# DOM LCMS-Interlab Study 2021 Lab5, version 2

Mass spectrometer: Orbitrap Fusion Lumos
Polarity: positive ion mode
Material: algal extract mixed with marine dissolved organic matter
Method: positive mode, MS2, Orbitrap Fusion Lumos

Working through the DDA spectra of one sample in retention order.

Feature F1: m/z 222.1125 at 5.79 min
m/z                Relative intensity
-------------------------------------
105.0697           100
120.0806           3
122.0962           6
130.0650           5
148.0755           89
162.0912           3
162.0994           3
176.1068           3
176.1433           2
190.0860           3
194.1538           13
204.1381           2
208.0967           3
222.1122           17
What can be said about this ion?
Ion C12H16NO3+, likely [M+H]+ of C12H15NO3; structure open. Class: Fatty Acyls. Confidence 0.98.
Peak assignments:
  222.1122 = precursor
  148.0755 = C9H10NO+ (loss of C3H6O2)
  130.0650 = C9H8N+ (loss of C3H8O3)
  122.0962 = C8H12N+ (loss of C4H4O3)
  105.0697 = C8H9+ (loss of C4H7NO3)
Ranked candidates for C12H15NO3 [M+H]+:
  methyl 3-oxo-3-(2-phenylethylamino)propanoate, COC(=O)CC(=O)NCCc1ccccc1: 0.18
  O=C(O)CCC(=O)NCCc1ccccc1: 0.04
  none of these: 0.78

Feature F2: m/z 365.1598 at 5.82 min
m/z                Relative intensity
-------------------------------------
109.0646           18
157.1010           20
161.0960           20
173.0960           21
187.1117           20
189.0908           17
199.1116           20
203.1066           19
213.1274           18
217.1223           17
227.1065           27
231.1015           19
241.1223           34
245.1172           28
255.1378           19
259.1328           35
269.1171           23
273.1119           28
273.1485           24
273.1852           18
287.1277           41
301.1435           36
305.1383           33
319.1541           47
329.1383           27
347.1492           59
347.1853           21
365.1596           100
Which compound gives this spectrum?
Ion C19H25O7+, likely [M+H]+ of C19H24O7; structure open. Confidence 0.87.
Peak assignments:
  365.1596 = precursor
  347.1492 = C19H23O6+ (loss of H2O)
  329.1383 = C19H21O5+ (loss of 2 H2O)
  319.1541 = C18H23O5+ (loss of CH2O2)
  305.1383 = C17H21O5+ (loss of C2H4O2)
  301.1435 = C18H21O4+ (loss of CH2O2 + H2O)
  287.1277 = C17H19O4+ (loss of C2H6O3)
  273.1485 = C17H21O3+ (loss of C2H4O4)
  273.1119 = C16H17O4+ (loss of C3H8O3)
  269.1171 = C17H17O3+ (loss of C2H8O4)
  259.1328 = C16H19O3+ (loss of C3H6O4)
  255.1378 = C17H19O2+ (loss of C2H6O5)
  245.1172 = C15H17O3+ (loss of C4H8O4)
  241.1223 = C16H17O2+ (loss of C3H8O5)
  231.1015 = C14H15O3+ (loss of C5H10O4)
  227.1065 = C15H15O2+ (loss of C4H10O5)
  217.1223 = C14H17O2+ (loss of C5H8O5)
  213.1274 = C15H17O+ (loss of C4H8O6)
  203.1066 = C13H15O2+ (loss of C6H10O5)
  199.1116 = C14H15O+ (loss of C5H10O6)
  189.0908 = C12H13O2+ (loss of C7H12O5)
  187.1117 = C13H15O+ (loss of C6H10O6)
  173.0960 = C12H13O+ (loss of C7H12O6)
  161.0960 = C11H13O+
  157.1010 = C12H13+
  109.0646 = C7H9O+

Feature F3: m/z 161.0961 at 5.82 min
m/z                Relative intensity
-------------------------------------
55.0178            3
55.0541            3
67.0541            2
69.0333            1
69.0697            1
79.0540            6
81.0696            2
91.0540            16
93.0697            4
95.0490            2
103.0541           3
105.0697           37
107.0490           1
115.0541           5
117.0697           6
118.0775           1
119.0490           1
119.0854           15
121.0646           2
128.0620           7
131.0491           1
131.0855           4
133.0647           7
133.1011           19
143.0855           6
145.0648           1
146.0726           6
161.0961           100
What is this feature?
Composition C11H13O+; not identified further. Confidence 1.00.
Peak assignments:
  161.0961 = precursor
  146.0726 = C10H10O+•
  143.0855 = C11H11+ (loss of H2O)
  133.1011 = C10H13+ (loss of CO)
  133.0647 = C9H9O+ (loss of C2H4)
  131.0855 = C10H11+ (loss of CH2O)
  128.0620 = C10H8+•
  121.0646 = C8H9O+ (loss of C3H4)
  119.0854 = C9H11+ (loss of C2H2O)
  117.0697 = C9H9+ (loss of C2H4O)
  115.0541 = C9H7+ (loss of C2H6O)
  107.0490 = C7H7O+ (loss of C4H6)
  105.0697 = C8H9+ (loss of C3H4O)
  103.0541 = C8H7+ (loss of C3H6O)
  95.0490 = C6H7O+ (loss of C5H6)
  93.0697 = C7H9+ (loss of C4H4O)
  91.0540 = C7H7+ (loss of C4H6O)
  81.0696 = C6H9+ (loss of C5H4O)
  79.0540 = C6H7+ (loss of C5H6O)
  67.0541 = C5H7+ (loss of C6H6O)
  55.0541 = C4H7+ (loss of C7H6O)
  55.0178 = C3H3O+ (loss of C8H10)

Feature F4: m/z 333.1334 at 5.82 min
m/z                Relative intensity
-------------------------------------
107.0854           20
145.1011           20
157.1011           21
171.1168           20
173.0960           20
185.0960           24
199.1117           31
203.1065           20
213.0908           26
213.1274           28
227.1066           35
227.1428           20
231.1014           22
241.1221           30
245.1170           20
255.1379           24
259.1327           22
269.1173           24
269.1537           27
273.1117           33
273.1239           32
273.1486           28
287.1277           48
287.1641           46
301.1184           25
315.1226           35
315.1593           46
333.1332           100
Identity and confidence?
Composition C18H21O6+; not identified further. Confidence 1.00.
Peak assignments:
  333.1332 = precursor
  315.1226 = C18H19O5+ (loss of H2O)
  287.1277 = C17H19O4+ (loss of CH2O2)
  273.1117 = C16H17O4+ (loss of C2H4O2)
  269.1173 = C17H17O3+ (loss of CH2O2 + H2O)
  259.1327 = C16H19O3+ (loss of C2H2O3)
  255.1379 = C17H19O2+ (loss of CH2O4)
  245.1170 = C15H17O3+ (loss of C3H4O3)
  241.1221 = C16H17O2+ (loss of C2H4O4)
  231.1014 = C14H15O3+ (loss of C4H6O3)
  227.1428 = C16H19O+ (loss of C2H2O5)
  227.1066 = C15H15O2+ (loss of C3H6O4)
  213.1274 = C15H17O+ (loss of C3H4O5)
  213.0908 = C14H13O2+ (loss of C4H8O4)
  203.1065 = C13H15O2+ (loss of C5H6O4)
  199.1117 = C14H15O+ (loss of C4H6O5)
  185.0960 = C13H13O+ (loss of C5H8O5)
  173.0960 = C12H13O+ (loss of C6H8O5)
  171.1168 = C13H15+ (loss of C5H6O6)
  157.1011 = C12H13+ (loss of C6H8O6)
  145.1011 = C11H13+ (loss of C7H8O6)
  107.0854 = C8H11+

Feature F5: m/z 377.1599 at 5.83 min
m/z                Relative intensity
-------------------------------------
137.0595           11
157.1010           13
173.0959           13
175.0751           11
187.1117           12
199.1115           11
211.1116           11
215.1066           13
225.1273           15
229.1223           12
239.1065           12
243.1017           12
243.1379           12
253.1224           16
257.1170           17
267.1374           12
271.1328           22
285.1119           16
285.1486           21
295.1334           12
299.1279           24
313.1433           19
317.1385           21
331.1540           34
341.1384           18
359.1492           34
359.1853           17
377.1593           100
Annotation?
Composition C20H25O7+; not identified further. Confidence 1.00.
Peak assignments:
  377.1593 = precursor
  359.1492 = C20H23O6+ (loss of H2O)
  341.1384 = C20H21O5+ (loss of 2 H2O)
  331.1540 = C19H23O5+ (loss of CH2O2)
  317.1385 = C18H21O5+ (loss of C2H4O2)
  313.1433 = C19H21O4+ (loss of CH2O2 + H2O)
  299.1279 = C18H19O4+ (loss of C2H6O3)
  295.1334 = C19H19O3+ (loss of CH6O4)
  285.1486 = C18H21O3+ (loss of C2H4O4)
  285.1119 = C17H17O4+ (loss of C3H8O3)
  271.1328 = C17H19O3+ (loss of C3H6O4)
  267.1374 = C18H19O2+ (loss of C2H6O5)
  257.1170 = C16H17O3+ (loss of C4H8O4)
  253.1224 = C17H17O2+ (loss of C3H8O5)
  243.1379 = C16H19O2+ (loss of C4H6O5)
  243.1017 = C15H15O3+ (loss of C5H10O4)
  239.1065 = C16H15O2+ (loss of C4H10O5)
  229.1223 = C15H17O2+ (loss of C5H8O5)
  225.1273 = C16H17O+ (loss of C4H8O6)
  215.1066 = C14H15O2+ (loss of C6H10O5)
  211.1116 = C15H15O+ (loss of C5H10O6)
  199.1115 = C14H15O+ (loss of C6H10O6)
  187.1117 = C13H15O+ (loss of C7H10O6)
  175.0751 = C11H11O2+
  173.0959 = C12H13O+
  157.1010 = C12H13+
  137.0595 = C8H9O2+

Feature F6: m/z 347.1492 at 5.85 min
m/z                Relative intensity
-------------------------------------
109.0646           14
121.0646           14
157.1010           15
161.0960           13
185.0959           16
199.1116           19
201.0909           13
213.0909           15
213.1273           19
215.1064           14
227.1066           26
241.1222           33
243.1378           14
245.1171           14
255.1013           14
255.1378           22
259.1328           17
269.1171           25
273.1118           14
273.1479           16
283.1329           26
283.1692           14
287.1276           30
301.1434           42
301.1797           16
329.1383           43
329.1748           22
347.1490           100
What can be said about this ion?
Composition C19H23O6+; not identified further. Confidence 1.00.
Peak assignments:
  347.1490 = precursor
  329.1383 = C19H21O5+ (loss of H2O)
  301.1434 = C18H21O4+ (loss of CH2O2)
  287.1276 = C17H19O4+ (loss of C2H4O2)
  283.1329 = C18H19O3+ (loss of CH2O2 + H2O)
  273.1479 = C17H21O3+ (loss of C2H2O3)
  273.1118 = C16H17O4+ (loss of C3H6O2)
  269.1171 = C17H17O3+ (loss of C2H6O3)
  259.1328 = C16H19O3+ (loss of C3H4O3)
  255.1378 = C17H19O2+ (loss of C2H4O4)
  255.1013 = C16H15O3+ (loss of C3H8O3)
  245.1171 = C15H17O3+ (loss of C4H6O3)
  243.1378 = C16H19O2+ (loss of C3H4O4)
  241.1222 = C16H17O2+ (loss of C3H6O4)
  227.1066 = C15H15O2+ (loss of C4H8O4)
  215.1064 = C14H15O2+ (loss of C5H8O4)
  213.1273 = C15H17O+ (loss of C4H6O5)
  213.0909 = C14H13O2+ (loss of C5H10O4)
  201.0909 = C13H13O2+ (loss of C6H10O4)
  199.1116 = C14H15O+ (loss of C5H8O5)
  185.0959 = C13H13O+ (loss of C6H10O5)
  161.0960 = C11H13O+ (loss of C8H10O5)
  157.1010 = C12H13+ (loss of C7H10O6)
  121.0646 = C8H9O+
  109.0646 = C7H9O+

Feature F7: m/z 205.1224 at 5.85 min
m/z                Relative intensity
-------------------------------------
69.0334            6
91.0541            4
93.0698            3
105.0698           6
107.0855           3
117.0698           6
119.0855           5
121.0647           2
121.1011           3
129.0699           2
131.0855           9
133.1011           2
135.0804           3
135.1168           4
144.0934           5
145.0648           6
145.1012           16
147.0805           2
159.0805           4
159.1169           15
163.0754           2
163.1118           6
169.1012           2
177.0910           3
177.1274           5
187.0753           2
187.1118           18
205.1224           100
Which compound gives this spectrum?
Composition C13H17O2+; not identified further. Confidence 1.00.
Peak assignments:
  205.1224 = precursor
  187.1118 = C13H15O+ (loss of H2O)
  177.1274 = C12H17O+ (loss of CO)
  177.0910 = C11H13O2+ (loss of C2H4)
  169.1012 = C13H13+ (loss of 2 H2O)
  163.1118 = C11H15O+ (loss of C2H2O)
  163.0754 = C10H11O2+ (loss of C3H6)
  159.1169 = C12H15+ (loss of CH2O2)
  159.0805 = C11H11O+ (loss of C2H6O)
  147.0805 = C10H11O+ (loss of C3H6O)
  145.1012 = C11H13+ (loss of C2H4O2)
  145.0648 = C10H9O+ (loss of C3H8O)
  144.0934 = C11H12+•
  135.1168 = C10H15+ (loss of C3H2O2)
  135.0804 = C9H11O+ (loss of C4H6O)
  133.1011 = C10H13+ (loss of C3H4O2)
  131.0855 = C10H11+ (loss of C3H6O2)
  129.0699 = C10H9+ (loss of C3H8O2)
  121.1011 = C9H13+ (loss of C4H4O2)
  121.0647 = C8H9O+ (loss of C5H8O)
  119.0855 = C9H11+ (loss of C4H6O2)
  117.0698 = C9H9+ (loss of C4H8O2)
  107.0855 = C8H11+ (loss of C5H6O2)
  105.0698 = C8H9+ (loss of C5H8O2)
  93.0698 = C7H9+ (loss of C6H8O2)
  91.0541 = C7H7+ (loss of C6H10O2)
  69.0334 = C4H5O+ (loss of C9H12O)

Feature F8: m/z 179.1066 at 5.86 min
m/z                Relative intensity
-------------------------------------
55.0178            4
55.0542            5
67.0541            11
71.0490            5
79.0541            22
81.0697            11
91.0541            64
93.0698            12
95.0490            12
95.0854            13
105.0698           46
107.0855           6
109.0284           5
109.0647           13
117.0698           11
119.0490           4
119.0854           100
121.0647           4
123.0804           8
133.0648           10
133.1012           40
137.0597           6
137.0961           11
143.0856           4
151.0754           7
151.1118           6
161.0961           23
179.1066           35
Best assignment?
Composition C11H15O2+; not identified further. Confidence 1.00.
Peak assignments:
  179.1066 = precursor
  161.0961 = C11H13O+ (loss of H2O)
  151.1118 = C10H15O+ (loss of CO)
  151.0754 = C9H11O2+ (loss of C2H4)
  143.0856 = C11H11+ (loss of 2 H2O)
  137.0961 = C9H13O+ (loss of C2H2O)
  137.0597 = C8H9O2+ (loss of C3H6)
  133.1012 = C10H13+ (loss of CH2O2)
  133.0648 = C9H9O+ (loss of C2H6O)
  123.0804 = C8H11O+ (loss of C3H4O)
  119.0854 = C9H11+ (loss of C2H4O2)
  119.0490 = C8H7O+ (loss of C3H8O)
  117.0698 = C9H9+ (loss of C2H6O2)
  109.0647 = C7H9O+ (loss of C4H6O)
  109.0284 = C6H5O2+ (loss of C5H10)
  107.0855 = C8H11+ (loss of C3H4O2)
  105.0698 = C8H9+ (loss of C3H6O2)
  95.0854 = C7H11+ (loss of C4H4O2)
  95.0490 = C6H7O+ (loss of C5H8O)
  93.0698 = C7H9+ (loss of C4H6O2)
  91.0541 = C7H7+ (loss of C4H8O2)
  81.0697 = C6H9+ (loss of C5H6O2)
  79.0541 = C6H7+ (loss of C5H8O2)
  71.0490 = C4H7O+ (loss of C7H8O)
  67.0541 = C5H7+ (loss of C6H8O2)
  55.0542 = C4H7+ (loss of C7H8O2)
  55.0178 = C3H3O+ (loss of C8H12O)

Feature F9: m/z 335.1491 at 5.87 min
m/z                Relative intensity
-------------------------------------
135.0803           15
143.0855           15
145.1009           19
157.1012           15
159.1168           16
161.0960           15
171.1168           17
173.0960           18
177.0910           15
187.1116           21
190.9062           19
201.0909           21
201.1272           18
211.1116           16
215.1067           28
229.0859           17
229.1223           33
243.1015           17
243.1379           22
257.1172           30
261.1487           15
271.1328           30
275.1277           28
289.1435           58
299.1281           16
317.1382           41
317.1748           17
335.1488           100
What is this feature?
Composition C18H23O6+; not identified further. Confidence 1.00.
Peak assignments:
  335.1488 = precursor
  317.1382 = C18H21O5+ (loss of H2O)
  299.1281 = C18H19O4+ (loss of 2 H2O)
  289.1435 = C17H21O4+ (loss of CH2O2)
  275.1277 = C16H19O4+ (loss of C2H4O2)
  271.1328 = C17H19O3+ (loss of CH2O2 + H2O)
  261.1487 = C16H21O3+ (loss of C2H2O3)
  257.1172 = C16H17O3+ (loss of C2H6O3)
  243.1379 = C16H19O2+ (loss of C2H4O4)
  243.1015 = C15H15O3+ (loss of C3H8O3)
  229.1223 = C15H17O2+ (loss of C3H6O4)
  229.0859 = C14H13O3+ (loss of C4H10O3)
  215.1067 = C14H15O2+ (loss of C4H8O4)
  211.1116 = C15H15O+ (loss of C3H8O5)
  201.1272 = C14H17O+ (loss of C4H6O5)
  201.0909 = C13H13O2+ (loss of C5H10O4)
  187.1116 = C13H15O+ (loss of C5H8O5)
  177.0910 = C11H13O2+ (loss of C7H10O4)
  173.0960 = C12H13O+ (loss of C6H10O5)
  171.1168 = C13H15+ (loss of C5H8O6)
  161.0960 = C11H13O+ (loss of C7H10O5)
  159.1168 = C12H15+ (loss of C6H8O6)
  157.1012 = C12H13+ (loss of C6H10O6)
  145.1009 = C11H13+ (loss of C7H10O6)
  143.0855 = C11H11+ (loss of C7H12O6)
  135.0803 = C9H11O+

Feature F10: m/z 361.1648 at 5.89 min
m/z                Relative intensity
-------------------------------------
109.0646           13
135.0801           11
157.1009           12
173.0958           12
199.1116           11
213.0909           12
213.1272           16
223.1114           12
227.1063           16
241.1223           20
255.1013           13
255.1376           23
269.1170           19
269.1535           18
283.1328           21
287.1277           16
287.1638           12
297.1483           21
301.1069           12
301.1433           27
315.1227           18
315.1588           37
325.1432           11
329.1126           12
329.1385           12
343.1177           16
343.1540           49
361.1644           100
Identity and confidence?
Composition C20H25O6+; not identified further. Confidence 1.00.
Peak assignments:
  361.1644 = precursor
  343.1540 = C20H23O5+ (loss of H2O)
  329.1385 = C19H21O5+ (loss of CH4O)
  325.1432 = C20H21O4+ (loss of 2 H2O)
  315.1588 = C19H23O4+ (loss of CH2O2)
  315.1227 = C18H19O5+ (loss of C2H6O)
  301.1433 = C18H21O4+ (loss of C2H4O2)
  301.1069 = C17H17O5+ (loss of C3H8O)
  297.1483 = C19H21O3+ (loss of CH2O2 + H2O)
  287.1638 = C18H23O3+ (loss of C2H2O3)
  287.1277 = C17H19O4+ (loss of C3H6O2)
  283.1328 = C18H19O3+ (loss of C2H6O3)
  269.1535 = C18H21O2+ (loss of C2H4O4)
  269.1170 = C17H17O3+ (loss of C3H8O3)
  255.1376 = C17H19O2+ (loss of C3H6O4)
  255.1013 = C16H15O3+ (loss of C4H10O3)
  241.1223 = C16H17O2+ (loss of C4H8O4)
  227.1063 = C15H15O2+ (loss of C5H10O4)
  223.1114 = C16H15O+ (loss of C4H10O5)
  213.1272 = C15H17O+ (loss of C5H8O5)
  213.0909 = C14H13O2+ (loss of C6H12O4)
  199.1116 = C14H15O+ (loss of C6H10O5)
  173.0958 = C12H13O+ (loss of C8H12O5)
  157.1009 = C12H13+
  135.0801 = C9H11O+
  109.0646 = C7H9O+

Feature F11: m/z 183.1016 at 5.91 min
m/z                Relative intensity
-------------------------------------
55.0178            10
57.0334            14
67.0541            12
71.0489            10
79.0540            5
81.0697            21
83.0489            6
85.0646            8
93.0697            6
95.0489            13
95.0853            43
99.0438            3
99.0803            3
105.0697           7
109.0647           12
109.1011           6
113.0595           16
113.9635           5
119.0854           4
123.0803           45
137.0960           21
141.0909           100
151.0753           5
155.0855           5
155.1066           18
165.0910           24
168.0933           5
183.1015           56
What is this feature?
Composition C10H15O3+; not identified further. Confidence 1.00.
Peak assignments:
  183.1015 = precursor
  165.0910 = C10H13O2+ (loss of H2O)
  155.1066 = C9H15O2+ (loss of CO)
  151.0753 = C9H11O2+ (loss of CH4O)
  141.0909 = C8H13O2+ (loss of C2H2O)
  137.0960 = C9H13O+ (loss of CH2O2)
  123.0803 = C8H11O+ (loss of C2H4O2)
  119.0854 = C9H11+ (loss of CH2O2 + H2O)
  113.0595 = C6H9O2+ (loss of C4H6O)
  109.1011 = C8H13+ (loss of C2H2O3)
  109.0647 = C7H9O+ (loss of C3H6O2)
  105.0697 = C8H9+ (loss of C2H6O3)
  95.0853 = C7H11+ (loss of C3H4O3)
  95.0489 = C6H7O+ (loss of C4H8O2)
  93.0697 = C7H9+ (loss of C3H6O3)
  85.0646 = C5H9O+ (loss of C5H6O2)
  83.0489 = C5H7O+ (loss of C5H8O2)
  81.0697 = C6H9+ (loss of C4H6O3)
  79.0540 = C6H7+ (loss of C4H8O3)
  71.0489 = C4H7O+ (loss of C6H8O2)
  67.0541 = C5H7+ (loss of C5H8O3)
  57.0334 = C3H5O+ (loss of C7H10O2)
  55.0178 = C3H3O+ (loss of C7H12O2)

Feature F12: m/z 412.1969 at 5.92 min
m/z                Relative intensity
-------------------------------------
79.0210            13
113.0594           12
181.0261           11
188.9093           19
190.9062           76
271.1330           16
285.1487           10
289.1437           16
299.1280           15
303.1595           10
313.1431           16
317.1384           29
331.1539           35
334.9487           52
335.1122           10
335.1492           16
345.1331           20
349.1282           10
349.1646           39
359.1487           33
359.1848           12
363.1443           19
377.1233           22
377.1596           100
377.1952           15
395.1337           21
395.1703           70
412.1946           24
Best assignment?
Ion C20H30NO8+, likely [M+NH4]+ of C20H26O8; structure open. Confidence 0.96.
Peak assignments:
  412.1946 = precursor
  395.1703 = C20H27O8+ (loss of NH3)
  377.1596 = C20H25O7+ (loss of H2O + NH3)
  363.1443 = C19H23O7+ (loss of CH7NO)
  359.1487 = C20H23O6+ (loss of 2 H2O + NH3)
  349.1646 = C19H25O6+ (loss of CH5NO2)
  349.1282 = C18H21O7+ (loss of C2H9NO)
  345.1331 = C19H21O6+ (loss of CH9NO2)
  335.1492 = C18H23O6+ (loss of C2H7NO2)
  335.1122 = C17H19O7+ (loss of C3H11NO)
  331.1539 = C19H23O5+ (loss of CH7NO3)
  317.1384 = C18H21O5+ (loss of C2H9NO3)
  313.1431 = C19H21O4+ (loss of CH9NO4)
  303.1595 = C18H23O4+ (loss of C2H7NO4)
  299.1280 = C18H19O4+ (loss of C2H11NO4)
  289.1437 = C17H21O4+ (loss of C3H9NO4)
  285.1487 = C18H21O3+ (loss of C2H9NO5)
  271.1330 = C17H19O3+ (loss of C3H11NO5)
  113.0594 = C6H9O2+
